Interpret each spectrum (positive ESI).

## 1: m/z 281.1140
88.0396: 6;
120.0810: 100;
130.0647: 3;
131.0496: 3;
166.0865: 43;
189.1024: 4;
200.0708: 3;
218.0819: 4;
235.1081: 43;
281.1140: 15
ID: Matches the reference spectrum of Asp-Phe. Formula C13H16N2O5, ion [M+H]+, structure NC(CC(=O)O)C(O)=NC(Cc1ccccc1)C(=O)O. (Carboxylic acids and derivatives). Observed at 1.5 min.
Assigned peaks: 281.1140 = C13H17N2O5+ (precursor); 235.1081 = C12H15N2O3+ loss of CH2O2; 200.0708 = C12H10NO2+ loss of CH7NO3; 166.0865 = C9H12NO2+; 131.0496 = C9H7O+; 130.0647 = C9H8N+; 120.0810 = C8H10N+ phenylalanine immonium; 88.0396 = C3H6NO2+

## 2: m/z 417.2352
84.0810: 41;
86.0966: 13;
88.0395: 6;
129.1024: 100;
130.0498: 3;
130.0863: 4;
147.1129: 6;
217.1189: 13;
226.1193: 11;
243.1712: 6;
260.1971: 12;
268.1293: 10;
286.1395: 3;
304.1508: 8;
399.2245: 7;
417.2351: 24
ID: Likely formula C18H32N4O7 ([M+H]+, ion C18H33N4O7+). Class: Polypeptides. Estimated probability 0.99. Observed at 1.6 min.
Assigned peaks: 417.2351 = C18H33N4O7+ (precursor); 399.2245 = C18H31N4O6+ loss of H2O; 304.1508 = C12H22N3O6+; 268.1293 = C12H18N3O4+; 260.1971 = C12H26N3O3+; 243.1712 = C12H23N2O3+; 226.1193 = C10H16N3O3+; 217.1189 = C9H17N2O4+; 147.1129 = C6H15N2O2+; 129.1024 = C6H13N2O+; 88.0395 = C3H6NO2+; 86.0966 = C5H12N+; 84.0810 = C5H10N+

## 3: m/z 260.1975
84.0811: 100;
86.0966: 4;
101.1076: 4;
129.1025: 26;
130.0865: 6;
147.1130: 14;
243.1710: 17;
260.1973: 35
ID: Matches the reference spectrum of H-Lys-Leu-OH. Formula C12H25N3O3, ion [M+H]+, structure CC(C)CC(NC(=O)C(N)CCCCN)C(=O)O. The isomer Lysyl-Isoleucine (CCC(C)C(NC(=O)C(N)CCCCN)C(=O)O) fits about as well. Belongs to Organic acids and derivatives / Carboxylic acids and derivatives. Observed at 1.6 min.
Assigned peaks: 260.1973 = C12H26N3O3+ (precursor); 243.1710 = C12H23N2O3+ loss of NH3; 147.1130 = C6H15N2O2+; 130.0865 = C6H12NO2+; 129.1025 = C6H13N2O+; 101.1076 = C5H13N2+; 86.0966 = C5H12N+; 84.0811 = C5H10N+

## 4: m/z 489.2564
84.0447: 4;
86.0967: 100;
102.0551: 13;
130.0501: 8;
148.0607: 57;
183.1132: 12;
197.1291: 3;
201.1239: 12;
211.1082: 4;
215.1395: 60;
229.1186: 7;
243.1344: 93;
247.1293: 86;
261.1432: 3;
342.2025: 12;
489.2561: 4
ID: Likely formula C21H36N4O9 ([M+H]+, ion C21H37N4O9+). Estimated probability 1.00. Observed at 1.7 min.
Assigned peaks: 489.2561 = C21H37N4O9+ (precursor); 342.2025 = C16H28N3O5+; 247.1293 = C10H19N2O5+; 243.1344 = C11H19N2O4+; 229.1186 = C10H17N2O4+; 215.1395 = C10H19N2O3+; 201.1239 = C9H17N2O3+; 183.1132 = C9H15N2O2+; 148.0607 = C5H10NO4+; 130.0501 = C5H8NO3+; 102.0551 = C4H8NO2+; 86.0967 = C5H12N+; 84.0447 = C4H6NO+

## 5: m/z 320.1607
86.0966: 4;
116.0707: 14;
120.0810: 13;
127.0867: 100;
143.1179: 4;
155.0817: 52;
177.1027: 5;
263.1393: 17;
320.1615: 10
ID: Ion formula C16H22N3O4+; adduct and structure open. Estimated probability 1.00. Observed at 2.0 min.
Assigned peaks: 320.1615 = C16H22N3O4+ (precursor); 263.1393 = C14H19N2O3+ loss of C2H3NO; 177.1027 = C10H13N2O+; 155.0817 = C7H11N2O2+; 143.1179 = C7H15N2O+; 127.0867 = C6H11N2O+; 120.0810 = C8H10N+; 116.0707 = C5H10NO2+; 86.0966 = C5H12N+

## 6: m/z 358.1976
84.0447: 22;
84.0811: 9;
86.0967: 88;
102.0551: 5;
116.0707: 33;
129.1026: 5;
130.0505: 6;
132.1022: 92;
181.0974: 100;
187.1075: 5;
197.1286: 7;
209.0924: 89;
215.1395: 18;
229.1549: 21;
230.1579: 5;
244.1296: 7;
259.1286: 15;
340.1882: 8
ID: Likely formula C16H27N3O6 ([M+H]+, ion C16H28N3O6+). Class: Carboxylic acids and derivatives. Estimated probability 1.00. Observed at 1.7 min.
Assigned peaks: 340.1882 = C16H26N3O5+ loss of H2O; 259.1286 = C11H19N2O5+ loss of C5H9NO; 244.1296 = C10H18N3O4+; 229.1549 = C11H21N2O3+; 215.1395 = C10H19N2O3+; 209.0924 = C10H13N2O3+; 197.1286 = C10H17N2O2+; 187.1075 = C8H15N2O3+; 181.0974 = C9H13N2O2+; 132.1022 = C6H14NO2+; 130.0505 = C5H8NO3+; 129.1026 = C6H13N2O+; 116.0707 = C5H10NO2+; 102.0551 = C4H8NO2+; 86.0967 = C5H12N+; 84.0811 = C5H10N+; 84.0447 = C4H6NO+

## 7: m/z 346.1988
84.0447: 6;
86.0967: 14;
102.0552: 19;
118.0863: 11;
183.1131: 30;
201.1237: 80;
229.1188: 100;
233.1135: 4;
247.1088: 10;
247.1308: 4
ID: Likely formula C15H27N3O6 ([M+H]+, ion C15H28N3O6+). Estimated probability 0.97. Observed at 1.6 min.
Assigned peaks: 247.1088 = C13H15N2O3+ loss of C2H13NO3; 233.1135 = C9H17N2O5+; 229.1188 = C10H17N2O4+; 201.1237 = C9H17N2O3+; 183.1131 = C9H15N2O2+; 118.0863 = C5H12NO2+; 102.0552 = C4H8NO2+; 86.0967 = C5H12N+; 84.0447 = C4H6NO+
Candidates for C15H27N3O6 [M+H]+, with the chance of each: Val-Glu-Val, CC(C)C(N)C(=O)NC(CCC(=O)O)C(=O)NC(C(=O)O)C(C)C 0.10; Glu-Val-Val, CC(C)C(NC(=O)C(NC(=O)C(N)CCC(=O)O)C(C)C)C(=O)O 0.04; other 0.86

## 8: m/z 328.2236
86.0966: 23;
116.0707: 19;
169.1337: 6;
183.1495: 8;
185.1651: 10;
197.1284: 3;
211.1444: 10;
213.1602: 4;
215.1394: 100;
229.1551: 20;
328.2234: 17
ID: Likely formula C16H29N3O4 ([M+H]+, ion C16H30N3O4+). Class: Carboxylic acids and derivatives. Estimated probability 0.95. Observed at 1.9 min.
Assigned peaks: 328.2234 = C16H30N3O4+ (precursor); 229.1551 = C11H21N2O3+ loss of C5H9NO; 215.1394 = C10H19N2O3+; 211.1444 = C11H19N2O2+; 185.1651 = C10H21N2O+; 183.1495 = C10H19N2O+; 169.1337 = C9H17N2O+; 116.0707 = C5H10NO2+; 86.0966 = C5H12N+
Candidates for C16H29N3O4 [M+H]+, with the chance of each: Val-Leu-Pro, CC(C)CC(NC(=O)C(N)C(C)C)C(=O)N1CCCC1C(=O)O 0.30; Val-Ile-Pro, CCC(C)C(NC(=O)C(N)C(C)C)C(=O)N1CCCC1C(=O)O 0.11; Diprotin B, CC(C)CC(NC(=O)C1CCCN1C(=O)C(N)C(C)C)C(=O)O 0.06; Leu-Val-Pro, CC(C)CC(N)C(=O)NC(C(=O)N1CCCC1C(=O)O)C(C)C 0.03; CCC(C)C(NC(=O)C1CCCN1C(=O)C(N)C(C)C)C(=O)O 0.03; other 0.47

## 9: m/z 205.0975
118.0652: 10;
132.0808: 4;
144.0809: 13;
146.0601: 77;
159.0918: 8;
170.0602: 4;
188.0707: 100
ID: [M+H]+ of Tryptophan (C11H12N2O2); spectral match. C(=O)(O)C(N)Cc1c[nH]c2ccccc12 The spectrum does not separate it from O=C(O)CNCc1c[nH]c2ccccc12. Observed at 1.4 min.
Assigned peaks: 188.0707 = C11H10NO2+ loss of NH3; 170.0602 = C11H8NO+ loss of H2O + NH3; 159.0918 = C10H11N2+ loss of CH2O2; 146.0601 = C9H8NO+ loss of C2H5NO; 144.0809 = C10H10N+ loss of CH3NO2; 132.0808 = C9H10N+ loss of C2H3NO2; 118.0652 = C8H8N+ loss of C3H5NO2

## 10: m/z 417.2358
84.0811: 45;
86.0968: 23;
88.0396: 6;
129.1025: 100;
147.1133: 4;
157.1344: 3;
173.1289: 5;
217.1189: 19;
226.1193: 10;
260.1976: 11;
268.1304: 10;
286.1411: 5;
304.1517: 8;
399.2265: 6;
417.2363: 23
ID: Likely formula C18H32N4O7 ([M+H]+, ion C18H33N4O7+). Class: Polypeptides. Estimated probability 0.98. Observed at 1.5 min.
Assigned peaks: 417.2363 = C18H33N4O7+ (precursor); 304.1517 = C12H22N3O6+; 268.1304 = C12H18N3O4+; 260.1976 = C12H26N3O3+; 226.1193 = C10H16N3O3+; 217.1189 = C9H17N2O4+; 173.1289 = C8H17N2O2+; 129.1025 = C6H13N2O+; 88.0396 = C3H6NO2+; 86.0968 = C5H12N+; 84.0811 = C5H10N+

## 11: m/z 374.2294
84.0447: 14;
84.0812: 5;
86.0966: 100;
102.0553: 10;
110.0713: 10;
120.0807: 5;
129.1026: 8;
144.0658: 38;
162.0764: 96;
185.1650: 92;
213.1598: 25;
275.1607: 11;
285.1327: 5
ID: Likely formula C17H31N3O6 ([M+H]+, ion C17H32N3O6+). Estimated probability 0.99. Observed at 2.1 min.
Assigned peaks: 275.1607 = C12H23N2O5+ loss of C5H9NO; 213.1598 = C11H21N2O2+; 185.1650 = C10H21N2O+; 162.0764 = C6H12NO4+; 144.0658 = C6H10NO3+; 129.1026 = C6H13N2O+; 120.0807 = C8H10N+; 110.0713 = C5H8N3+; 102.0553 = C4H8NO2+; 86.0966 = C5H12N+; 84.0812 = C5H10N+; 84.0447 = C4H6NO+

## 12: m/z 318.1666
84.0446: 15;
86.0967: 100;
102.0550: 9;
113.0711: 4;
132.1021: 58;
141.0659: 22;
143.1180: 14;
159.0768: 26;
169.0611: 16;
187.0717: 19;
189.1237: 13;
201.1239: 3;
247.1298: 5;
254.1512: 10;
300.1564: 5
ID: Likely formula C13H23N3O6 ([M+H]+, ion C13H24N3O6+). Class: Carboxylic acids and derivatives. Estimated probability 1.00. Observed at 1.4 min.
Assigned peaks: 300.1564 = C13H22N3O5+ loss of H2O; 254.1512 = C12H20N3O3+ loss of CH2O2 + H2O; 247.1298 = C10H19N2O5+ loss of C3H5NO; 189.1237 = C8H17N2O3+; 187.0717 = C7H11N2O4+; 169.0611 = C7H9N2O3+; 159.0768 = C6H11N2O3+; 143.1180 = C7H15N2O+; 141.0659 = C6H9N2O2+; 132.1021 = C6H14NO2+; 102.0550 = C4H8NO2+; 86.0967 = C5H12N+; 84.0446 = C4H6NO+
Candidates for C13H23N3O6 [M+H]+, with the chance of each: Glu-Gly-Leu, CC(C)CC(NC(=O)CNC(=O)C(N)CCC(=O)O)C(=O)O 0.16; Glu-Gly-Ile, CCC(C)C(NC(=O)CNC(=O)C(N)CCC(=O)O)C(=O)O 0.08; other 0.76

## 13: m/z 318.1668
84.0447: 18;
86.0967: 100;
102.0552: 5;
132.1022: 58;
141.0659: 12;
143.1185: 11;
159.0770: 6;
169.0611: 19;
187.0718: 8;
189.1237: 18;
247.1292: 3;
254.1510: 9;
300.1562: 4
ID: Likely formula C13H23N3O6 ([M+H]+, ion C13H24N3O6+). Class: Carboxylic acids and derivatives. Estimated probability 1.00. Observed at 1.5 min.
Assigned peaks: 300.1562 = C13H22N3O5+ loss of H2O; 254.1510 = C12H20N3O3+ loss of CH2O2 + H2O; 189.1237 = C8H17N2O3+; 187.0718 = C7H11N2O4+; 169.0611 = C7H9N2O3+; 159.0770 = C6H11N2O3+; 143.1185 = C7H15N2O+; 141.0659 = C6H9N2O2+; 132.1022 = C6H14NO2+; 102.0552 = C4H8NO2+; 86.0967 = C5H12N+; 84.0447 = C4H6NO+
Candidates for C13H23N3O6 [M+H]+, with the chance of each: Glu-Gly-Leu, CC(C)CC(NC(=O)CNC(=O)C(N)CCC(=O)O)C(=O)O 0.16; Glu-Gly-Ile, CCC(C)C(NC(=O)CNC(=O)C(N)CCC(=O)O)C(=O)O 0.08; other 0.76

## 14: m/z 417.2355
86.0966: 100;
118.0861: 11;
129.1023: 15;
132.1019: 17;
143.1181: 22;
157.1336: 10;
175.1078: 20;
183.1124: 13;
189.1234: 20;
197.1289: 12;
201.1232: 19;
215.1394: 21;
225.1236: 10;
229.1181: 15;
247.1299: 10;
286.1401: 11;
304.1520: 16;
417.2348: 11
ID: Likely formula C18H32N4O7 ([M+H]+, ion C18H33N4O7+). Class: Polypeptides. Estimated probability 0.96. Observed at 2.1 min.
Assigned peaks: 417.2348 = C18H33N4O7+ (precursor); 286.1401 = C12H20N3O5+; 247.1299 = C10H19N2O5+; 229.1181 = C10H17N2O4+; 225.1236 = C11H17N2O3+; 215.1394 = C10H19N2O3+; 201.1232 = C9H17N2O3+; 197.1289 = C10H17N2O2+; 189.1234 = C8H17N2O3+; 183.1124 = C9H15N2O2+; 175.1078 = C7H15N2O3+; 157.1336 = C8H17N2O+; 143.1181 = C7H15N2O+; 132.1019 = C6H14NO2+; 129.1023 = C6H13N2O+; 118.0861 = C5H12NO2+; 86.0966 = C5H12N+

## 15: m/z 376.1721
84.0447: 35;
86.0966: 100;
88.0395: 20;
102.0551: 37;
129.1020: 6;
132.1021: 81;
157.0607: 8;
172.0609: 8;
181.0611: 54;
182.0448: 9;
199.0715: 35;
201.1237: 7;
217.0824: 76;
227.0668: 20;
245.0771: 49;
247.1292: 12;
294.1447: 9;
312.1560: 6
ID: Likely formula C15H25N3O8 ([M+H]+, ion C15H26N3O8+). Class: Polypeptides. Estimated probability 1.00. Observed at 1.3 min.
Assigned peaks: 312.1560 = C14H22N3O5+ loss of CH2O2 + H2O; 294.1447 = C14H20N3O4+ loss of CH6O4; 247.1292 = C10H19N2O5+; 245.0771 = C9H13N2O6+; 227.0668 = C9H11N2O5+; 217.0824 = C8H13N2O5+; 201.1237 = C9H17N2O3+; 199.0715 = C8H11N2O4+; 182.0448 = C8H8NO4+; 181.0611 = C8H9N2O3+; 172.0609 = C7H10NO4+; 157.0607 = C6H9N2O3+; 132.1021 = C6H14NO2+; 129.1020 = C6H13N2O+; 102.0551 = C4H8NO2+; 88.0395 = C3H6NO2+; 86.0966 = C5H12N+; 84.0447 = C4H6NO+
Candidates for C15H25N3O8 [M+H]+, with the chance of each: Asp-Glu-Leu, CC(C)CC(NC(=O)C(CCC(=O)O)NC(=O)C(N)CC(=O)O)C(=O)O 0.10; Asp-Glu-Ile, CCC(C)C(NC(=O)C(CCC(=O)O)NC(=O)C(N)CC(=O)O)C(=O)O 0.07; Glu-Asp-Ile, CCC(C)C(NC(=O)C(CC(=O)O)NC(=O)C(N)CCC(=O)O)C(=O)O 0.04; other 0.79

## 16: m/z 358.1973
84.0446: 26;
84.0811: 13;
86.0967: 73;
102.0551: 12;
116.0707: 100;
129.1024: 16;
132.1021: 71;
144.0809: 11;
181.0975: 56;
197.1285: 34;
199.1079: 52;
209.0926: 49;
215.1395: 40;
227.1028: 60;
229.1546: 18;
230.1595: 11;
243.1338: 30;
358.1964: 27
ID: Likely formula C16H27N3O6 ([M+H]+, ion C16H28N3O6+). Class: Carboxylic acids and derivatives. Estimated probability 1.00. Observed at 1.8 min.
Assigned peaks: 358.1964 = C16H28N3O6+ (precursor); 243.1338 = C11H19N2O4+; 229.1546 = C11H21N2O3+; 227.1028 = C10H15N2O4+; 215.1395 = C10H19N2O3+; 209.0926 = C10H13N2O3+; 199.1079 = C9H15N2O3+; 197.1285 = C10H17N2O2+; 181.0975 = C9H13N2O2+; 144.0809 = C10H10N+; 132.1021 = C6H14NO2+; 129.1024 = C6H13N2O+; 116.0707 = C5H10NO2+; 102.0551 = C4H8NO2+; 86.0967 = C5H12N+; 84.0811 = C5H10N+; 84.0446 = C4H6NO+

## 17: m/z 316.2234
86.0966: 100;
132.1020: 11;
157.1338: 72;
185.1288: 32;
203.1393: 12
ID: Likely formula C15H29N3O4 ([M+H]+, ion C15H30N3O4+). Estimated probability 0.98. Observed at 2.4 min.
Assigned peaks: 203.1393 = C9H19N2O3+; 185.1288 = C9H17N2O2+; 157.1338 = C8H17N2O+; 132.1020 = C6H14NO2+; 86.0966 = C5H12N+
Candidates for C15H29N3O4 [M+H]+, with the chance of each: Ala-Ile-Ile, CCC(C)C(NC(=O)C(NC(=O)C(C)N)C(C)CC)C(=O)O 0.08; Ala-Ile-Leu, CCC(C)C(NC(=O)C(C)N)C(=O)NC(CC(C)C)C(=O)O 0.06; Ala-Leu-Ile, CCC(C)C(NC(=O)C(CC(C)C)NC(=O)C(C)N)C(=O)O 0.05; Ala-Leu-Leu, CC(C)CC(NC(=O)C(CC(C)C)NC(=O)C(C)N)C(=O)O 0.03; other 0.78

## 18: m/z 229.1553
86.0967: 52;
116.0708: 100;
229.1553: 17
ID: Ion formula C11H21N2O3+; adduct and structure open. Class: Carboxylic acids and derivatives. Estimated probability 1.00. Observed at 1.5 min.
Assigned peaks: 229.1553 = C11H21N2O3+ (precursor); 116.0708 = C5H10NO2+; 86.0967 = C5H12N+

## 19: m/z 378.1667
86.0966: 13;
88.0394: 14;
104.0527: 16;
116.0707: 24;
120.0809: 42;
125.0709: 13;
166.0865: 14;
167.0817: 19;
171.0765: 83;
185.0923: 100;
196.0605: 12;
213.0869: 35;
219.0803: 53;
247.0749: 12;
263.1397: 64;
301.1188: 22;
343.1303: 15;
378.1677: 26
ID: Likely formula C18H23N3O6 ([M+H]+, ion C18H24N3O6+). Estimated probability 0.94. Observed at 2.2 min.
Assigned peaks: 378.1677 = C18H24N3O6+ (precursor); 343.1303 = C18H19N2O5+ loss of H2O + NH3; 301.1188 = C16H17N2O4+ loss of C2H7NO2; 263.1397 = C14H19N2O3+; 247.0749 = C17H11O2+; 219.0803 = C16H11O+; 213.0869 = C9H13N2O4+; 196.0605 = C9H10NO4+; 185.0923 = C8H13N2O3+; 171.0765 = C7H11N2O3+; 167.0817 = C8H11N2O2+; 166.0865 = C9H12NO2+; 125.0709 = C6H9N2O+; 120.0809 = C8H10N+; 116.0707 = C5H10NO2+; 88.0394 = C3H6NO2+; 86.0966 = C5H12N+

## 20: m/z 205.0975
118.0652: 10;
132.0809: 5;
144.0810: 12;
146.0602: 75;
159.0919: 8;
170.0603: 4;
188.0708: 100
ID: C11H12N2O2, seen as [M+H]+. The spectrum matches Tryptophan, c12ccccc1c(CC(N)C(=O)O)c[nH]2 (MSI level 2). Alternative with the same formula: O=C(O)CNCc1c[nH]c2ccccc12. (Indoles and derivatives). Observed at 1.4 min.
Assigned peaks: 188.0708 = C11H10NO2+ loss of NH3; 170.0603 = C11H8NO+ loss of H2O + NH3; 159.0919 = C10H11N2+ loss of CH2O2; 146.0602 = C9H8NO+ loss of C2H5NO; 144.0810 = C10H10N+ loss of CH3NO2; 132.0809 = C9H10N+ loss of C2H3NO2; 118.0652 = C8H8N+ loss of C3H5NO2

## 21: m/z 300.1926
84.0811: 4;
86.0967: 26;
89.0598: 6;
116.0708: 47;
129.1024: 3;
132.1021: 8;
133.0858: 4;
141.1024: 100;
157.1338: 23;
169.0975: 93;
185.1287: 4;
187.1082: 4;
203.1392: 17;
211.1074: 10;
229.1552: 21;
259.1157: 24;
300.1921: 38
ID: Likely formula C14H25N3O4 ([M+H]+, ion C14H26N3O4+). Class: Carboxylic acids and derivatives. Estimated probability 0.99. Observed at 1.7 min.
Assigned peaks: 300.1921 = C14H26N3O4+ (precursor); 229.1552 = C11H21N2O3+ loss of C3H5NO; 211.1074 = C10H15N2O3+ loss of C4H11NO; 203.1392 = C9H19N2O3+ loss of C5H7NO; 185.1287 = C9H17N2O2+; 169.0975 = C8H13N2O2+; 157.1338 = C8H17N2O+; 141.1024 = C7H13N2O+; 132.1021 = C6H14NO2+; 116.0708 = C5H10NO2+; 86.0967 = C5H12N+; 84.0811 = C5H10N+

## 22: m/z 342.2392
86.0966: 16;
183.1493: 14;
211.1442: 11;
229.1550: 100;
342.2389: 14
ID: [M+H]+, C17H31N3O4, CCC(C)C(N)C(=O)N1CCCC1C(=O)NC(C(=O)O)C(C)CC, diprotin A [level 2] Regioisomers cannot be ruled out by MS2. Observed at 2.4 min.
Assigned peaks: 342.2389 = C17H32N3O4+ (precursor); 229.1550 = C11H21N2O3+; 211.1442 = C11H19N2O2+; 183.1493 = C10H19N2O+; 86.0966 = C5H12N+

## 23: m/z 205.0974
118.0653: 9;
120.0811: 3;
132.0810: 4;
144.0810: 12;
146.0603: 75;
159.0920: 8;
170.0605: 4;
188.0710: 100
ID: Neutral formula C11H12N2O2 ([M+H]+); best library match Tryptophan, SMILES C(c1c[nH]c2ccccc12)C(N)C(=O)O. Alternative with the same formula: O=C(O)CNCc1c[nH]c2ccccc12. Observed at 1.5 min.
Assigned peaks: 188.0710 = C11H10NO2+ loss of NH3; 170.0605 = C11H8NO+ loss of H2O + NH3; 159.0920 = C10H11N2+ loss of CH2O2; 146.0603 = C9H8NO+ loss of C2H5NO; 144.0810 = C10H10N+ loss of CH3NO2; 132.0810 = C9H10N+ loss of C2H3NO2; 118.0653 = C8H8N+ loss of C3H5NO2

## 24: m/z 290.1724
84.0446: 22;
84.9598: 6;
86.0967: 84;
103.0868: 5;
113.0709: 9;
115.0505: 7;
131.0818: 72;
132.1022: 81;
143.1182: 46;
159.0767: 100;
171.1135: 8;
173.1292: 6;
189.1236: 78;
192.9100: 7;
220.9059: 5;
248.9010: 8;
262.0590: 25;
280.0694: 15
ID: Likely formula C12H23N3O5 ([M+H]+, ion C12H24N3O5+). Estimated probability 1.00. Observed at 1.3 min.
Assigned peaks: 189.1236 = C8H17N2O3+; 173.1292 = C8H17N2O2+; 171.1135 = C8H15N2O2+; 159.0767 = C6H11N2O3+; 143.1182 = C7H15N2O+; 132.1022 = C6H14NO2+; 131.0818 = C5H11N2O2+; 115.0505 = C4H7N2O2+; 113.0709 = C5H9N2O+; 103.0868 = C4H11N2O+; 86.0967 = C5H12N+; 84.0446 = C4H6NO+
Candidates for C12H23N3O5 [M+H]+, with the chance of each: Thr-Gly-Leu, CC(C)CC(NC(=O)CNC(=O)C(N)C(C)O)C(=O)O 0.06; Thr-Gly-Ile, CCC(C)C(NC(=O)CNC(=O)C(N)C(C)O)C(=O)O 0.04; other 0.90

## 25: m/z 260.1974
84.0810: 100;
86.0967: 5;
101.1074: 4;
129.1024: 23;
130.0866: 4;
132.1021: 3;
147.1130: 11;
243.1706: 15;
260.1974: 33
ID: Level 2: H-Lys-Leu-OH | C12H25N3O3 | [M+H]+ | CC(C)CC(NC(=O)C(N)CCCCN)C(=O)O Ambiguous: Lysyl-Isoleucine (CCC(C)C(NC(=O)C(N)CCCCN)C(=O)O) fits too. Observed at 1.5 min.
Assigned peaks: 260.1974 = C12H26N3O3+ (precursor); 243.1706 = C12H23N2O3+ loss of NH3; 147.1130 = C6H15N2O2+; 132.1021 = C6H14NO2+; 130.0866 = C6H12NO2+; 129.1024 = C6H13N2O+; 101.1074 = C5H13N2+; 86.0967 = C5H12N+; 84.0810 = C5H10N+

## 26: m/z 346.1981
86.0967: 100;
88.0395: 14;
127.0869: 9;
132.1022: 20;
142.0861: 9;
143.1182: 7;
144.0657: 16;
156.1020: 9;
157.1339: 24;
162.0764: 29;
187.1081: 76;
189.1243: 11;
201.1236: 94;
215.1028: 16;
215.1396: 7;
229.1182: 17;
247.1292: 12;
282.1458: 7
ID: Likely formula C15H27N3O6 ([M+H]+, ion C15H28N3O6+). Estimated probability 0.96. Observed at 1.9 min.
Assigned peaks: 282.1458 = C13H20N3O4+ loss of C2H8O2; 247.1292 = C10H19N2O5+ loss of C5H9NO; 229.1182 = C10H17N2O4+; 215.1396 = C10H19N2O3+; 215.1028 = C9H15N2O4+; 201.1236 = C9H17N2O3+; 189.1243 = C8H17N2O3+; 187.1081 = C8H15N2O3+; 162.0764 = C6H12NO4+; 157.1339 = C8H17N2O+; 156.1020 = C8H14NO2+; 144.0657 = C6H10NO3+; 143.1182 = C7H15N2O+; 142.0861 = C7H12NO2+; 132.1022 = C6H14NO2+; 127.0869 = C6H11N2O+; 88.0395 = C3H6NO2+; 86.0967 = C5H12N+
Candidates for C15H27N3O6 [M+H]+, with the chance of each: Val-Asp-Ile, CCC(C)C(NC(=O)C(CC(=O)O)NC(=O)C(N)C(C)C)C(=O)O 0.06; Asp-Val-Ile, CCC(C)C(NC(=O)C(NC(=O)C(N)CC(=O)O)C(C)C)C(=O)O 0.04; Leu-Asp-Val, CC(C)CC(N)C(=O)NC(CC(=O)O)C(=O)NC(C(=O)O)C(C)C 0.04; Val-Asp-Leu, CC(C)CC(NC(=O)C(CC(=O)O)NC(=O)C(N)C(C)C)C(=O)O 0.03; Asp-Val-Leu, CC(C)CC(NC(=O)C(NC(=O)C(N)CC(=O)O)C(C)C)C(=O)O 0.03; other 0.80

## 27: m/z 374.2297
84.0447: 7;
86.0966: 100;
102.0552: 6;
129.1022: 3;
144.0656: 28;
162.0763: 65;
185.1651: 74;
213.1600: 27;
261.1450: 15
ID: Likely formula C17H31N3O6 ([M+H]+, ion C17H32N3O6+). Estimated probability 1.00. Observed at 2.0 min.
Assigned peaks: 261.1450 = C11H21N2O5+; 213.1600 = C11H21N2O2+; 185.1651 = C10H21N2O+; 162.0763 = C6H12NO4+; 144.0656 = C6H10NO3+; 102.0552 = C4H8NO2+; 86.0966 = C5H12N+; 84.0447 = C4H6NO+

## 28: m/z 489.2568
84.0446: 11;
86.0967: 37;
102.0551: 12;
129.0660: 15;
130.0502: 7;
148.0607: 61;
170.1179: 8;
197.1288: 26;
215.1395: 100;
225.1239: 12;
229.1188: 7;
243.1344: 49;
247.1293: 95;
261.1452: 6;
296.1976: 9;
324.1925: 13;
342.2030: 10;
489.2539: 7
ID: Likely formula C21H36N4O9 ([M+H]+, ion C21H37N4O9+). Class: Polypeptides. Estimated probability 0.98. Observed at 1.6 min.
Assigned peaks: 489.2539 = C21H37N4O9+ (precursor); 342.2030 = C16H28N3O5+; 324.1925 = C16H26N3O4+; 296.1976 = C15H26N3O3+; 261.1452 = C11H21N2O5+; 247.1293 = C10H19N2O5+; 243.1344 = C11H19N2O4+; 229.1188 = C10H17N2O4+; 225.1239 = C11H17N2O3+; 215.1395 = C10H19N2O3+; 197.1288 = C10H17N2O2+; 170.1179 = C9H16NO2+; 148.0607 = C5H10NO4+; 130.0502 = C5H8NO3+; 129.0660 = C5H9N2O2+; 102.0551 = C4H8NO2+; 86.0967 = C5H12N+; 84.0446 = C4H6NO+

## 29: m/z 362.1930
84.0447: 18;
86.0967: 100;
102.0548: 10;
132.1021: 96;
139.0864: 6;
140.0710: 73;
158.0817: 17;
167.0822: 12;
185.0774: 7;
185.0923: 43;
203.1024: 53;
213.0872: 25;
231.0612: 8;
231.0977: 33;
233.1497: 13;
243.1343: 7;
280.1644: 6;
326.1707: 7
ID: Likely formula C15H27N3O7 ([M+H]+, ion C15H28N3O7+). Estimated probability 0.99. Observed at 1.4 min.
Assigned peaks: 326.1707 = C15H24N3O5+ loss of 2 H2O; 243.1343 = C11H19N2O4+; 233.1497 = C10H21N2O4+; 231.0977 = C9H15N2O5+; 231.0612 = C8H11N2O6+; 213.0872 = C9H13N2O4+; 203.1024 = C8H15N2O4+; 185.0923 = C8H13N2O3+; 185.0774 = C4H13N2O6+; 167.0822 = C8H11N2O2+; 158.0817 = C7H12NO3+; 140.0710 = C7H10NO2+; 139.0864 = C7H11N2O+; 132.1021 = C6H14NO2+; 102.0548 = C4H8NO2+; 86.0967 = C5H12N+; 84.0447 = C4H6NO+
Candidates for C15H27N3O7 [M+H]+, with the chance of each: Glu-Thr-Leu, CC(C)CC(NC(=O)C(NC(=O)C(N)CCC(=O)O)C(C)O)C(=O)O 0.07; Glu-Thr-Ile, CCC(C)C(NC(=O)C(NC(=O)C(N)CCC(=O)O)C(C)O)C(=O)O 0.04; other 0.89

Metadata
Species: Bacillus subtilis
MS platform: Q Exactive
Study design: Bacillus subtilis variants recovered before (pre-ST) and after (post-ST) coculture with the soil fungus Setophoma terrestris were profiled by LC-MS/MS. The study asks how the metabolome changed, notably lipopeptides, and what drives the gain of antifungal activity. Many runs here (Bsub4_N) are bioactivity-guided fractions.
Data set: Bacillus-Fungus interaction IV
